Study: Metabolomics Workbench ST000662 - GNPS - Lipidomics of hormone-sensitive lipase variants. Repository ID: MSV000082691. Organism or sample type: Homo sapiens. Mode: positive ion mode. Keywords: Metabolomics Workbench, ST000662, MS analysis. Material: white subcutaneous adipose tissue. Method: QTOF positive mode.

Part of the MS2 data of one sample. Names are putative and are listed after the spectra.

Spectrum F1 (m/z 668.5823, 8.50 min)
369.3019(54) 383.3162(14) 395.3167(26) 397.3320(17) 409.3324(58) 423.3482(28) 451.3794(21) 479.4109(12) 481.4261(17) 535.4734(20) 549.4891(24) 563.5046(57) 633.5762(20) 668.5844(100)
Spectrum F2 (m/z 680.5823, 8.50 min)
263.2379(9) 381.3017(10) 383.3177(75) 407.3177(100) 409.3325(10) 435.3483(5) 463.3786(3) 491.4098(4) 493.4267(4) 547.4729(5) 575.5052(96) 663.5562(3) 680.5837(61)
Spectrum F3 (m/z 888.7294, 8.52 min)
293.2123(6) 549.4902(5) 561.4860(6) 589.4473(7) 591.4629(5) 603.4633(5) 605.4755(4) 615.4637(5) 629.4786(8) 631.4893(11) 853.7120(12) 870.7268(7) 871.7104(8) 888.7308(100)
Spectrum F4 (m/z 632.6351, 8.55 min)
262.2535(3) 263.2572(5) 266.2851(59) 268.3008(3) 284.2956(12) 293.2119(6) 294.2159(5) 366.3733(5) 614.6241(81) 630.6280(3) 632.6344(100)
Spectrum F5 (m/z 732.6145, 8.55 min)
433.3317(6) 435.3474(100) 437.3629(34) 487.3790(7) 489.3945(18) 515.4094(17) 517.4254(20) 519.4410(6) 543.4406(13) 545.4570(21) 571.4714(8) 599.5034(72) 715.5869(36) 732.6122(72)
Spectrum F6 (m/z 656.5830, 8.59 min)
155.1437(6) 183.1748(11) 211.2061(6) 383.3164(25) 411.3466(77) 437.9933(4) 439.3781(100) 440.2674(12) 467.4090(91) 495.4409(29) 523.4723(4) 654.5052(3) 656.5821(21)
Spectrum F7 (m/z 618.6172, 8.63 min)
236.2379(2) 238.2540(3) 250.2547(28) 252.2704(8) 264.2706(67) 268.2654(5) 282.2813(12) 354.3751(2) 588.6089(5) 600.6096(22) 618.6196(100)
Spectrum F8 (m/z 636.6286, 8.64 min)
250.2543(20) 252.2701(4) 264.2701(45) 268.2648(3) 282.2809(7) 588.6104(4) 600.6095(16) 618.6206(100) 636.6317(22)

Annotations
F1 (668.5823): triacylglycerol; TG 37:1; C40H74O6; [M+NH4]+.
Assigned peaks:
- 369.3019 C22H41O4+
- 383.3162 C23H43O4+
- 395.3167 C24H43O4+
- 397.3320 C24H45O4+
- 409.3324 C25H45O4+
- 423.3482 C26H47O4+
- 451.3794 C28H51O4+
- 479.4109 C30H55O4+
- 481.4261 C30H57O4+
- 535.4734 C34H63O4+
- 549.4891 C35H65O4+
- 563.5046 C36H67O4+
- 668.5844 precursor
F2 (680.5823): Ion C41H78NO6+, likely [M+NH4]+ of C41H74O6; structure open. (p = 0.99).
Assigned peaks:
- 263.2379 C18H31O+
- 381.3017 C23H41O4+
- 383.3177 C23H43O4+
- 407.3177 C25H43O4+
- 409.3325 C25H45O4+
- 435.3483 C27H47O4+
- 493.4267 C31H57O4+
- 547.4729 C35H63O4+
- 575.5052 C37H67O4+
- 680.5837 precursor
F3 (888.7294): Unknown.
F4 (632.6351): Composition C42H82NO2+; not identified further. (p = 1.00).
Assigned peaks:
- 262.2535 C18H32N+
- 266.2851 C18H36N+
- 284.2956 C18H38NO+
- 366.3733 C24H48NO+
- 614.6241 C42H80NO+
- 632.6344 precursor
F5 (732.6145): Level 3: TG 42:4 | C45H78O6 | [M+NH4]+.
Assigned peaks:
- 433.3317 C27H45O4+
- 435.3474 C27H47O4+
- 437.3629 C27H49O4+
- 487.3790 C31H51O4+
- 489.3945 C31H53O4+
- 515.4094 C33H55O4+
- 517.4254 C33H57O4+
- 519.4410 C33H59O4+
- 543.4406 C35H59O4+
- 545.4570 C35H61O4+
- 571.4714 C37H63O4+
- 599.5034 C39H67O4+
- 715.5869 C45H79O6+
- 732.6122 precursor
F6 (656.5830): triacylglycerol; TG 36:0; C39H74O6; [M+NH4]+.
Assigned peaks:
- 155.1437 C10H19O+
- 183.1748 C12H23O+
- 211.2061 C14H27O+
- 383.3164 C23H43O4+
- 411.3466 C25H47O4+
- 439.3781 C27H51O4+
- 467.4090 C29H55O4+
- 495.4409 C31H59O4+
- 656.5821 precursor
F7 (618.6172): Composition C41H80NO2+; not identified further. (p = 1.00).
Assigned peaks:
- 250.2547 C17H32N+
- 252.2704 C17H34N+
- 264.2706 C18H34N+
- 268.2654 C17H34NO+
- 282.2813 C18H36NO+
- 588.6089 C40H78NO+
- 600.6096 C41H78NO+
- 618.6196 precursor
F8 (636.6286): ceramide; Cer 41:1;O2; C41H81NO3; [M+H]+.
Assigned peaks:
- 250.2543 C17H32N+
- 252.2701 C17H34N+
- 264.2701 C18H34N+
- 282.2809 C18H36NO+
- 600.6095 C41H78NO+
- 618.6206 C41H80NO2+
- 636.6317 precursor
